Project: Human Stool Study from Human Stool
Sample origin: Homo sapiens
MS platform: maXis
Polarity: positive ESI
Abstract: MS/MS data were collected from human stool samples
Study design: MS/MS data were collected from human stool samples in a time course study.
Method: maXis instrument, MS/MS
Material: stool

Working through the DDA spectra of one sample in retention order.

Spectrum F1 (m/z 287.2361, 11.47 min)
mid [5-25%]: 107.086 [C8H11+] / 109.103 [C8H13+] / 119.086 [C9H11+] / 121.103 [C9H13+] / 133.107 / 137.131 [C10H17+] / 145.104 / 149.132 [C11H17+] / 157.103 [C12H13+] / 161.134 [C12H17+] / 171.114 / 175.149 [C13H19+] / 184.124 / 213.163 [C16H21+] / 227.179 [C17H23+] / 228.892 / 231.175 [C16H23O+] | high [above 25% of base peak]: 95.084 [C7H11+] / 147.115 [C11H15+] / 269.228 [C20H29+] / 285.220 / 287.237 [C20H31O+ precursor]
Best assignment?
Ion formula C20H31O+; adduct and structure open. (p = 1.00).
Chance of each structure: Methandriol, CC12CCC(O)CC1=CCC1C2CCC2(C)C1CCC2(C)O as [M+H-H2O]+ (0.10); CC1=CCC2C3CC=C4CC(O)CCC4(C)C3CCC12C as [M+H]+ (0.04); something else (0.86)

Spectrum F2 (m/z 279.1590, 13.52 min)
mid [5-25%]: 95.087 [C7H11+] / 107.090 / 108.088 / 108.914 / 121.033 / 130.074 / 131.085 [C10H11+] / 140.113 / 150.029 / 155.088 / 180.146 / 181.122 [C11H17O2+] / 185.882 / 200.151 / 201.097 / 201.126 [C14H17O+] / 202.131 / 208.180 / 226.103 / 230.126 / 237.095 | high [above 25% of base peak]: 149.023 [C8H5O3+]
What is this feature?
Ion formula C16H23O4+; adduct and structure open. Likely class: Benzene and substituted derivatives. (p = 0.97).
Chance of each structure for C16H22O4 [M+H]+: Dibutyl phthalate, CCCCOC(=O)c1ccccc1C(=O)OCCCC (0.09); Octyl hydrogen phthalate, CCCCCCCCOC(=O)c1ccccc1C(=O)O (0.04); something else (0.87)

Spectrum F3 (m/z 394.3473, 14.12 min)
low [below 5%]: 106.067 / 135.101 / 251.165 / 324.263 | mid [5-25%]: 134.097 [C9H12N+] / 322.252 [C23H32N+ from *C(C)(C)c1ccc(Nc2ccc(C(C)(C)CC(C)(C)C)cc2)cc1] / 323.259 | high [above 25% of base peak]: 394.347 [C28H44N+ precursor]
What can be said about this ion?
Level 2: DODPA | C28H43N | [M+H]+ | CC(C)(C)CC(C)(C)c1ccc(Nc2ccc(C(C)(C)CC(C)(C)C)cc2)cc1
